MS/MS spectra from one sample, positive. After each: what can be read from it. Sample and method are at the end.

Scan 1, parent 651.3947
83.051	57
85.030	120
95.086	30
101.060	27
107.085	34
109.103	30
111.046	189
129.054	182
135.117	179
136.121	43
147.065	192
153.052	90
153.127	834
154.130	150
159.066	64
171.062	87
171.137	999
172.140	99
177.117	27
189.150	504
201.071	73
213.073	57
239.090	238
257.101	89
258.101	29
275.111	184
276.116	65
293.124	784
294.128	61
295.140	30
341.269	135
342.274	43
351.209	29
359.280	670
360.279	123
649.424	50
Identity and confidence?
Ion C32H59O13+, likely [M+H]+ of C32H58O13; structure open. Retention time: 360 s.
Possible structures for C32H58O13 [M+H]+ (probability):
- Rha-Rha-C10-C10, CCCCCCCC(CC(=O)O)OC(=O)CC(CCCCCCC)OC1OC(C)C(O)C(O)C1OC1OC(C)C(O)C(O)C1O: 49%
- CCCCCCCC(CC(=O)O)OC(=O)CC(CCCCCCC)OC1OC(C)C(O)C(OC2OC(C)C(O)C(O)C2O)C1O: 8%
- something else: 43%
Assigned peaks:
- 129.054: C6H9O3+
- 135.117: C10H15+
- 147.065: C6H11O4+
- 153.127: C10H17O+
- 171.137: C10H19O2+
- 189.150: C10H21O3+
- 293.124: C12H21O8+
- 341.269: C20H37O4+
- 359.280: C20H39O5+

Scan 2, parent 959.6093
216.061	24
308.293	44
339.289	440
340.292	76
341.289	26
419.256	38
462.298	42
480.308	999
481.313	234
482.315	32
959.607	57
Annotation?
Composition C46H93N2O14P2+; not identified further. Likely class: Glycerophospholipids. Retention time: 362 s.
Assigned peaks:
- 339.289: C21H39O3+
- 462.298: C23H45NO6P+
- 480.308: C23H47NO7P+
- 959.607: C46H93N2O14P2+ (precursor)

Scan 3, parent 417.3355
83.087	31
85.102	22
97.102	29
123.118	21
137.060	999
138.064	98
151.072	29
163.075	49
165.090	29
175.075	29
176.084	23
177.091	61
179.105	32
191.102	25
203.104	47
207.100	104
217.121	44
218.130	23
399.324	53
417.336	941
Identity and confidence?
Composition C27H45O3+; not identified further. Retention time: 393 s.
Assigned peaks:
- 137.060: C8H9O2+
- 163.075: C10H11O2+
- 177.091: C11H13O2+
- 417.336: C27H45O3+ (precursor)

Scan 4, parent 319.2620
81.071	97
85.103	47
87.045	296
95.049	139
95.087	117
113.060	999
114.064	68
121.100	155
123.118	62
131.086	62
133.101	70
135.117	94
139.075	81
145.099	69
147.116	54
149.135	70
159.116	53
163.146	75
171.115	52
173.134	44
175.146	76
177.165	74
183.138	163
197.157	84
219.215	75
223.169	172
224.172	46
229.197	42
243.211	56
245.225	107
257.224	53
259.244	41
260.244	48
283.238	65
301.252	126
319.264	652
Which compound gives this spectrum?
Composition C21H35O2+; not identified further. Retention time: 398 s.
Assigned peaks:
- 87.045: C4H7O2+
- 95.049: C6H7O+
- 113.060: C6H9O2+
- 131.086: C10H11+
- 133.101: C10H13+
- 135.117: C10H15+
- 139.075: C8H11O2+
- 147.116: C11H15+
- 177.165: C13H21+
- 183.138: C11H19O2+
- 223.169: C14H23O2+
- 243.211: C18H27+
- 301.252: C21H33O+
- 319.264: C21H35O2+ (precursor)

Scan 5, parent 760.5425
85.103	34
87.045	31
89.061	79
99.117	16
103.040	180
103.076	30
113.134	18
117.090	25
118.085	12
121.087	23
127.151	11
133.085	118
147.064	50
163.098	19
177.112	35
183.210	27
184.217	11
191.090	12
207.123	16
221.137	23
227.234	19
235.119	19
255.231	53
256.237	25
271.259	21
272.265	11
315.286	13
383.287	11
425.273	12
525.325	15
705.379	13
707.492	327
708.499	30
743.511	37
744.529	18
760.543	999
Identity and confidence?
Ion C37H78NO14+, likely [M+NH4]+ of C37H74O14; structure open. Likely class: Carboxylic acids and derivatives. Retention time: 412 s.
Possible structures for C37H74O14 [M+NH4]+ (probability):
- CCCCCCCCCCCCCOCCOCCOCCOCCOCCOCCOCCOCCOCCOCCOCCOCC(=O)O: 49%
- something else: 51%
Assigned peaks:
- 87.045: C4H7O2+
- 99.117: C7H15+
- 103.040: C4H7O3+
- 117.090: C6H13O2+
- 121.087: C5H13O3+
- 133.085: C6H13O3+
- 177.112: C8H17O4+
- 183.210: C13H27+
- 207.123: C9H19O5+
- 255.231: C16H31O2+
- 707.492: C37H71O12+
- 760.543: C37H78NO14+ (precursor)

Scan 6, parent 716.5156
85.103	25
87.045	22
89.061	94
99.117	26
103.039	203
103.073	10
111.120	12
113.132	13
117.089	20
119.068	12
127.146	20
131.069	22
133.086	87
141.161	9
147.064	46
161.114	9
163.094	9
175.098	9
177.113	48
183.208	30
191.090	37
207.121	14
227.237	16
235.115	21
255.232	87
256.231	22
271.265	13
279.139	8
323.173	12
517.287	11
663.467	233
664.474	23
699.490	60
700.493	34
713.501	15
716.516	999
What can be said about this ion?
Ion C35H74NO13+, likely [M+NH4]+ of C35H70O13; structure open. Retention time: 413 s.
Possible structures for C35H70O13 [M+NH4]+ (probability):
- CCCCCCCCCCCCCOCCOCCOCCOCCOCCOCCOCCOCCOCCOCCOCC(=O)O: 49%
- something else: 51%
Assigned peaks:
- 87.045: C4H7O2+
- 89.061: C4H9O2+
- 99.117: C7H15+
- 103.039: C4H7O3+
- 113.132: C8H17+
- 131.069: C6H11O3+
- 133.086: C6H13O3+
- 147.064: C6H11O4+
- 177.113: C8H17O4+
- 227.237: C15H31O+
- 255.232: C16H31O2+
- 517.287: C22H45O13+
- 663.467: C35H67O11+
- 699.490: C35H71O13+
- 716.516: C35H74NO13+ (precursor)

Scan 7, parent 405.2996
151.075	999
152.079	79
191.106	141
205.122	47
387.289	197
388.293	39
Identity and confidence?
Composition C25H41O4+; not identified further. Likely class: Prenol lipids. Retention time: 413 s.
Assigned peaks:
- 151.075: C9H11O2+
- 191.106: C12H15O2+
- 205.122: C13H17O2+
- 387.289: C25H39O3+

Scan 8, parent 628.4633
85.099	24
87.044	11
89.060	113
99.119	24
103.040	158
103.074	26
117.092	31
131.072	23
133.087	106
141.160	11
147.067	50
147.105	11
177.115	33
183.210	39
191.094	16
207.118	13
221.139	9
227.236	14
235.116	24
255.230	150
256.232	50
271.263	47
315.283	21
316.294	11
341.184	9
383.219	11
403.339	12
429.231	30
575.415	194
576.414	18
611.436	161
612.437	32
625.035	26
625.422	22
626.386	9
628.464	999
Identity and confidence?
Composition C31H66NO11+; not identified further. Retention time: 415 s.
Assigned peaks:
- 87.044: C4H7O2+
- 89.060: C4H9O2+
- 103.040: C4H7O3+
- 117.092: C6H13O2+
- 133.087: C6H13O3+
- 177.115: C11H15NO+•
- 207.118: C16H15+
- 221.139: C10H21O5+
- 227.236: C15H31O+
- 271.263: C17H35O2+
- 575.415: C31H59O9+
- 611.436: C31H63O11+
- 628.464: C31H66NO11+ (precursor)

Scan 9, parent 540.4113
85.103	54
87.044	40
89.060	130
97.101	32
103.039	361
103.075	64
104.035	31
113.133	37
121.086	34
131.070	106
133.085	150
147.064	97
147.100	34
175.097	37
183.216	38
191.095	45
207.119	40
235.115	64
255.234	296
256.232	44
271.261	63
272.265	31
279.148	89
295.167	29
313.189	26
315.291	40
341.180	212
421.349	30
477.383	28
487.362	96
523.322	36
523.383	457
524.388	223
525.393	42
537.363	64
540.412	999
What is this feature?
Ion C27H58NO9+, likely [M+NH4]+ of C27H54O9; structure open. Likely class: Carboxylic acids and derivatives. Retention time: 417 s.
Possible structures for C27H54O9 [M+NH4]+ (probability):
- CCCCCCCCCCCCCOCCOCCOCCOCCOCCOCCOCC(=O)O: 44%
- something else: 56%
Assigned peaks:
- 87.044: C4H7O2+
- 89.060: C4H9O2+
- 97.101: C7H13+
- 103.039: C4H7O3+
- 103.075: C5H11O2+
- 113.133: C8H17+
- 121.086: C5H13O3+
- 131.070: C6H11O3+
- 133.085: C6H13O3+
- 147.064: C6H11O4+
- 175.097: C8H15O4+
- 315.291: C19H39O3+
- 341.180: C14H29O9+
- 487.362: C27H51O7+
- 523.383: C27H55O9+
- 540.412: C27H58NO9+ (precursor)

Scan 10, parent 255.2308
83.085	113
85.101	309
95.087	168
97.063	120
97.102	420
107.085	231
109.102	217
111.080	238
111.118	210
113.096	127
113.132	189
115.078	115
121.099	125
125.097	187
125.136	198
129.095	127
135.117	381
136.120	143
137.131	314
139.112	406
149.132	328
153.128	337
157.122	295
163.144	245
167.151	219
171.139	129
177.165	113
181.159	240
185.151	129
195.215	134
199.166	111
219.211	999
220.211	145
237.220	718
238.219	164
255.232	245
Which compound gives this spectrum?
Composition C16H31O2+; not identified further. Retention time: 429 s.
Assigned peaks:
- 83.085: C6H11+
- 85.101: C6H13+
- 97.102: C7H13+
- 107.085: C8H11+
- 111.080: C7H11O+
- 113.096: C7H13O+
- 113.132: C8H17+
- 125.097: C8H13O+
- 135.117: C10H15+
- 139.112: C9H15O+
- 153.128: C10H17O+
- 157.122: C9H17O2+
- 177.165: C13H21+
- 181.159: C12H21O+
- 219.211: C16H27+
- 255.232: C16H31O2+ (precursor)

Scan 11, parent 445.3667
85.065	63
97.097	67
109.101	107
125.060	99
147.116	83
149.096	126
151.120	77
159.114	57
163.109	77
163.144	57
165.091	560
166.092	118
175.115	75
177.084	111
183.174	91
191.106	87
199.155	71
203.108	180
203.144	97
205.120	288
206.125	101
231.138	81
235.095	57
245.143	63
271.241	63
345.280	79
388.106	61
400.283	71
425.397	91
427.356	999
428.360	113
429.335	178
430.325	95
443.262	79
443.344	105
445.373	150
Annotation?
Composition C29H49O3+; not identified further. Retention time: 448 s.
Assigned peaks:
- 85.065: C5H9O+
- 109.101: C8H13+
- 125.060: C7H9O2+
- 147.116: C11H15+
- 149.096: C10H13O+
- 165.091: C10H13O2+
- 183.174: C12H23O+
- 191.106: C12H15O2+
- 231.138: C15H19O2+
- 271.241: C20H31+
- 345.280: C23H37O2+
- 427.356: C29H47O2+
- 429.335: C28H45O3+

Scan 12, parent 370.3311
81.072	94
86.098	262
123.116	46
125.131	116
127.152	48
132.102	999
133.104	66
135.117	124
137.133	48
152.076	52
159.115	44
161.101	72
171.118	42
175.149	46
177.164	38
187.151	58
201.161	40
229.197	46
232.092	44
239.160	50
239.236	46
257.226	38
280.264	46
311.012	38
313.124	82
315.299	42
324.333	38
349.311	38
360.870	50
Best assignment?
Composition C22H44NO3+; not identified further. Retention time: 453 s.
Assigned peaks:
- 123.116: C9H15+
- 132.102: C6H14NO2+
- 135.117: C10H15+
- 137.133: C10H17+
- 175.149: C13H19+
- 280.264: C18H34NO+

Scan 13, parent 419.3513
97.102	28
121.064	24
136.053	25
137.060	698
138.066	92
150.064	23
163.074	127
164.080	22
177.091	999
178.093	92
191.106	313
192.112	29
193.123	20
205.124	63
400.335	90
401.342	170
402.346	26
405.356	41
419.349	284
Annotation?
Ion C27H47O3+, likely [M+H]+ of C27H46O3; structure open. Likely class: Prenol lipids. Retention time: 462 s.
Possible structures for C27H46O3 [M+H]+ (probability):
- Cc1cc(O)cc2c1OC(C)(CCCC(C)CCCC(C)CCCC(C)CO)CC2: 49%
- something else: 51%
Assigned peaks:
- 137.060: C8H9O2+
- 177.091: C11H13O2+
- 191.106: C12H15O2+
- 401.342: C27H45O2+
- 419.349: C27H47O3+ (precursor)

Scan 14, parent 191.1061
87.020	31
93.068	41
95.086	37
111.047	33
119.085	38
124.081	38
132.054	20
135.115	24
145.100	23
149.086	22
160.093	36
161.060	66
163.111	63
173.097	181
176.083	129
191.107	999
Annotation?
Composition C12H15O2+; not identified further. May be an in-source fragment. Retention time: 471 s.
Assigned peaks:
- 95.086: C7H11+
- 119.085: C9H11+
- 161.060: C10H9O2+
- 163.111: C11H15O+
- 173.097: C12H13O+
- 176.083: C11H12O2+•
- 191.107: C12H15O2+ (precursor)

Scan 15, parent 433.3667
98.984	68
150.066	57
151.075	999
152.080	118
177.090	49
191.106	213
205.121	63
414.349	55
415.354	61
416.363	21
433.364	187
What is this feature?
Ion C28H49O3+, likely [M+H]+ of C28H48O3; structure open. Retention time: 477 s.
Possible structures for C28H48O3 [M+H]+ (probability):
- 13'-Hydroxy-gamma-tocopherol, Cc1c(O)cc2c(c1C)OC(C)(CCCC(C)CCCC(C)CCCC(C)CO)CC2: 30%
- Cc1cc(O)c(C)c2c1OC(C)(CCCC(C)CCCC(C)CCCC(C)CO)CC2 (in silico): 4%
- something else: 66%
Assigned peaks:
- 151.075: C9H11O2+
- 177.090: C11H13O2+
- 191.106: C12H15O2+
- 205.121: C13H17O2+
- 433.364: C28H49O3+ (precursor)

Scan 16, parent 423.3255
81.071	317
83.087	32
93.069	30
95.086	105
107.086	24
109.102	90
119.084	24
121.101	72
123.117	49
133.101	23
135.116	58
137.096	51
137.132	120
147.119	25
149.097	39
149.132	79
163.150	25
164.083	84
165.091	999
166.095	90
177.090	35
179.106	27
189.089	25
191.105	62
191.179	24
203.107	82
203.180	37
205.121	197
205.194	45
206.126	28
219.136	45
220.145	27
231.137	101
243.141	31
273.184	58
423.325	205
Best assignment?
Composition C29H43O2+; not identified further. Likely class: Prenol lipids. Retention time: 524 s.
Possible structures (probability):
- Vatiquinone, CC(C)=CCCC(C)=CCCC(C)=CCCC(C)(O)CCC1=C(C)C(=O)C(C)=C(C)C1=O as [M+H-H2O]+: 30%
- CC(C)=CCCC(C)=CC=CC(C)=CCCC1(C)CCc2c(C)c(O)c(C)c(C)c2O1 as [M+H]+: 10%
- something else: 60%
Assigned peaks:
- 95.086: C7H11+
- 109.102: C8H13+
- 121.101: C9H13+
- 123.117: C9H15+
- 135.116: C10H15+
- 137.096: C9H13O+
- 137.132: C10H17+
- 149.132: C11H17+
- 165.091: C10H13O2+
- 203.107: C13H15O2+
- 231.137: C15H19O2+
- 273.184: C18H25O2+
- 423.325: C29H43O2+ (precursor)

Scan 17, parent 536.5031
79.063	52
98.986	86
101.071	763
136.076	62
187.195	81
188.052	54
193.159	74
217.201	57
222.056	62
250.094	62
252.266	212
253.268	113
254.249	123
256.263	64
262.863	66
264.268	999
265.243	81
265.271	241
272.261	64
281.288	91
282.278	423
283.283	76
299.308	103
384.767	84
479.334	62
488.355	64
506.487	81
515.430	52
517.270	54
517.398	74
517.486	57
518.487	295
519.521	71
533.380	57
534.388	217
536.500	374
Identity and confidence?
[M+H]+ of Cer 18:1;O2/16:1, C34H65NO3 (rule-based lipid annotation). Retention time: 574 s.
Assigned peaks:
- 136.076: C8H10NO+
- 193.159: C13H21O+
- 256.263: C16H34NO+
- 264.268: C18H34N+
- 282.278: C18H36NO+
- 536.500: C34H66NO3+ (precursor)

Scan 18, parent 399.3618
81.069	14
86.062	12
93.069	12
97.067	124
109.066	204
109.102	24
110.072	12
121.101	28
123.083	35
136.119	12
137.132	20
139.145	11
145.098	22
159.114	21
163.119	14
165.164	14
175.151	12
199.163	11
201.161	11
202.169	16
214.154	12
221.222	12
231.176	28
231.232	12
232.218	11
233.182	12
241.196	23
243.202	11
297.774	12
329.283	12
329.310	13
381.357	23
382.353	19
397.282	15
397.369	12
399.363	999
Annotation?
Ion C28H47O+, likely [M+H]+ of C28H46O; structure open. Likely class: Steroids and steroid derivatives. Retention time: 577 s.
Possible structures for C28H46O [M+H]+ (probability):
- CCC(C)CCCC(C)C1CCC2C3CCC4=CC(=O)CCC4(C)C3CCC12C: 21%
- campest-4-en-3-one, CC(C)C(C)CCC(C)C1CCC2C3CCC4=CC(=O)CCC4(C)C3CCC12C: 18%
- CC(C)CCCC(C)C1CCC2C3C(C)CC4=CC(=O)CCC4(C)C3CCC12C: 6%
- CCC(CCCC(C)C)C1CCC2C3CCC4=CC(=O)CCC4(C)C3CCC12C: 5%
- something else: 50%
Assigned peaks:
- 109.066: C7H9O+
- 109.102: C8H13+
- 121.101: C9H13+
- 137.132: C10H17+
- 165.164: C12H21+
- 241.196: C18H25+
- 329.283: C23H37O+
- 399.363: C28H47O+ (precursor)

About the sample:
Species: Homo sapiens
MS platform: maXis impact HD
Study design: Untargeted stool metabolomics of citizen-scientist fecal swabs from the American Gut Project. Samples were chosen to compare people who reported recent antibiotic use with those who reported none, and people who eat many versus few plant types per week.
Material: stool (fecal swab)
Extract: 90% ethanol-water
Method: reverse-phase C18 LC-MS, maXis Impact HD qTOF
Project: American Gut Phase 1 - Metabolomics
